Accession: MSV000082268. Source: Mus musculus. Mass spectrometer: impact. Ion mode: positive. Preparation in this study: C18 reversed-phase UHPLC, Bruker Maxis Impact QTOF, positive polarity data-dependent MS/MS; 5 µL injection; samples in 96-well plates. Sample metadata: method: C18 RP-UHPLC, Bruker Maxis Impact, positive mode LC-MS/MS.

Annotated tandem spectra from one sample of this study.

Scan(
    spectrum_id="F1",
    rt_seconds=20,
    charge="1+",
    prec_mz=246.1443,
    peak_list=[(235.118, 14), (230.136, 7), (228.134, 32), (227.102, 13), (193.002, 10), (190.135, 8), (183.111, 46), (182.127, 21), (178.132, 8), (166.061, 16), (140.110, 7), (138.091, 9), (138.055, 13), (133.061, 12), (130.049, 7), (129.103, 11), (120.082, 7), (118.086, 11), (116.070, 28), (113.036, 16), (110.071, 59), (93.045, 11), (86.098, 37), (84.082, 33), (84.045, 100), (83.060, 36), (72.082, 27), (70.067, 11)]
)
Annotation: C10H20N3O4+; most likely C10H19N3O4 as [M+H]+. No structure assigned. Class: Carboxylic acids and derivatives. Estimated probability 0.91.
Peaks:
- 83.060: C4H7N2+ (loss of C6H13NO4)
- 84.045: C4H6NO+ (loss of C6H14N2O3)
- 93.045: C5H5N2+ (loss of C5H15NO4)
- 110.071: C5H8N3+ (loss of C5H12O4)
- 116.070: C5H10NO2+ (loss of C5H10N2O2)
- 118.086: C5H12NO2+ (loss of C5H8N2O2)
- 130.049: C5H8NO3+ (loss of C5H12N2O)
- 133.061: C4H9N2O3+ (loss of C6H11NO)
- 138.055: C7H8NO2+ (loss of C3H12N2O2)
- 138.091: C8H12NO+ (loss of C2H8N2O3)
- 166.061: C7H8N3O2+ (loss of C3H12O2)
- 183.111: C9H15N2O2+ (loss of CH5NO2)
- 228.134: C10H18N3O3+ (loss of H2O)

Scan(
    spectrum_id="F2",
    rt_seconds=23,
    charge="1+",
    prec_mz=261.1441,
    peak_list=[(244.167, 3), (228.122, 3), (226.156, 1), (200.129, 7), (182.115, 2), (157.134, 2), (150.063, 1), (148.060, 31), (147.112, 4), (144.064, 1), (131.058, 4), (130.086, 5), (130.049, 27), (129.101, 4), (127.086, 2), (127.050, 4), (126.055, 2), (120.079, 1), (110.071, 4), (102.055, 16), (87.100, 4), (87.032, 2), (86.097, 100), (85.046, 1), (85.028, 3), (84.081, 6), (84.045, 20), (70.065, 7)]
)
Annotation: Tentative: Leu-Glu (C11H20N2O5, [M+H]+), CC(C)CC(N)C(=O)NC(CCC(=O)O)C(=O)O, or a close isomer. (Organic acids and derivatives / Carboxylic acids and derivatives).
Peaks:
- 70.065: C4H8N+ (loss of C7H13NO5)
- 84.045: C4H6NO+ (loss of C7H15NO4)
- 84.081: C5H10N+ (loss of C6H11NO5)
- 85.028: C4H5O2+ (loss of C7H16N2O3)
- 86.097: C5H12N+ (loss of C6H9NO5)
- 102.055: C4H8NO2+ (loss of C7H13NO3)
- 130.049: C5H8NO3+ (loss of C6H13NO2)
- 130.086: C6H12NO2+ (loss of C5H9NO3)
- 147.112: C6H15N2O2+ (loss of C5H6O3)
- 148.060: C5H10NO4+ (loss of C6H11NO)

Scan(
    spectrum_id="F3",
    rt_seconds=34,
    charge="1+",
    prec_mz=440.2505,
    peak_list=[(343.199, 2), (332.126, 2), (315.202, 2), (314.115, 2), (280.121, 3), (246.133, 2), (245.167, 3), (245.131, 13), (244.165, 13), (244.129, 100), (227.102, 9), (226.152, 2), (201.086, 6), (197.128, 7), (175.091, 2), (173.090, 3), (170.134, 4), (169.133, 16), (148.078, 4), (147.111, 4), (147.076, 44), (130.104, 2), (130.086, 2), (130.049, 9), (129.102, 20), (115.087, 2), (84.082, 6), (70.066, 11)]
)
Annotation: C20H34N5O6+; most likely C20H33N5O6 as [M+H]+. No structure assigned. Estimated probability 0.95.
Peaks:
- 129.102: C6H13N2O+
- 130.049: C5H8NO3+
- 147.076: C5H11N2O3+
- 169.133: C9H17N2O+
- 197.128: C10H17N2O2+
- 201.086: C8H13N2O4+
- 227.102: C10H15N2O4+
- 244.129: C10H18N3O4+ (loss of C10H16N2O2)
- 244.165: C11H22N3O3+ (loss of C9H12N2O3)
Possible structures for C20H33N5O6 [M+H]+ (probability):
- CC(C)C(NC(=O)C1CCCN1)C(=O)N1CCCC1C(=O)NC(CCC(N)=O)C(=O)O (in silico) 24%
- not listed 76%

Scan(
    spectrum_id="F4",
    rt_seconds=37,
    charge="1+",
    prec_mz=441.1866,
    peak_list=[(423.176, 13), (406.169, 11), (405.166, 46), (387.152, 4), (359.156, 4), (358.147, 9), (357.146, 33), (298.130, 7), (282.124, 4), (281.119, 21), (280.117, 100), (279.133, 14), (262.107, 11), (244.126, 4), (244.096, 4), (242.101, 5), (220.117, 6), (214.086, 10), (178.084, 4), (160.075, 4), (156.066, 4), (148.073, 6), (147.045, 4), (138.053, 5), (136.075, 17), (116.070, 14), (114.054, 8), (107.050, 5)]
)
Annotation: C20H29N2O9+; most likely C20H28N2O9 as [M+H]+. No structure assigned. Class: Carboxylic acids and derivatives. Estimated probability 0.96.
Peaks:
- 114.054: C5H8NO2+
- 116.070: C5H10NO2+
- 136.075: C8H10NO+
- 147.045: C9H7O2+
- 160.075: C10H10NO+
- 214.086: C13H12NO2+
- 220.117: C9H18NO5+
- 242.101: C11H16NO5+ (loss of C9H13NO4)
- 262.107: C14H16NO4+ (loss of C6H13NO5)
- 279.133: C14H19N2O4+ (loss of C6H10O5)
- 280.117: C14H18NO5+ (loss of C6H11NO4)
- 357.146: C19H21N2O5+ (loss of CH8O4)
- 405.166: C20H25N2O7+ (loss of 2 H2O)
- 423.176: C20H27N2O8+ (loss of H2O)
Possible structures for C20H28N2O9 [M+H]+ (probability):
- O=C(CNC(Cc1ccc(O)cc1)C(=O)N1CCCC1C(=O)O)C(O)C(O)C(O)CO (in silico) 7%
- O=C(O)C1CCCN1C(=O)C(Cc1ccc(O)cc1)NCC1(O)OC(CO)C(O)C1O (in silico) 6%
- not listed 87%

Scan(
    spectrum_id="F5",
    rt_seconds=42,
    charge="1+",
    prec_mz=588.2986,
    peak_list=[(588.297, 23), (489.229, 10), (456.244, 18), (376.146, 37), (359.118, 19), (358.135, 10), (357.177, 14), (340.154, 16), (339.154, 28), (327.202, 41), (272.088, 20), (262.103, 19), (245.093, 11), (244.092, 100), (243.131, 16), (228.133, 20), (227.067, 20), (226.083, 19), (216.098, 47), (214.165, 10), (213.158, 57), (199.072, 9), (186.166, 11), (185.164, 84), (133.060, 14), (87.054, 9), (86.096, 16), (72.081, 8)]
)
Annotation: C24H42N7O10+; most likely C24H41N7O10 as [M+H]+. No structure assigned. Estimated probability 0.99.
Peaks:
- 72.081: C4H10N+
- 86.096: C5H12N+
- 87.054: C3H7N2O+
- 133.060: C4H9N2O3+
- 185.164: C10H21N2O+
- 214.165: C9H20N5O+
- 226.083: C10H8N7+
- 228.133: C10H18N3O3+
- 243.131: C9H17N5O3+•
- 244.092: C9H14N3O5+
- 262.103: C9H16N3O6+
- 339.154: C16H23N2O6+
- 357.177: C15H25N4O6+
- 358.135: C13H20N5O7+
- 359.118: C13H19N4O8+
- 376.146: C13H22N5O8+
- 456.244: C20H34N5O7+ (loss of C4H8N2O3)
- 489.229: C19H33N6O9+ (loss of C5H9NO)
- 588.297: C24H42N7O10+ precursor
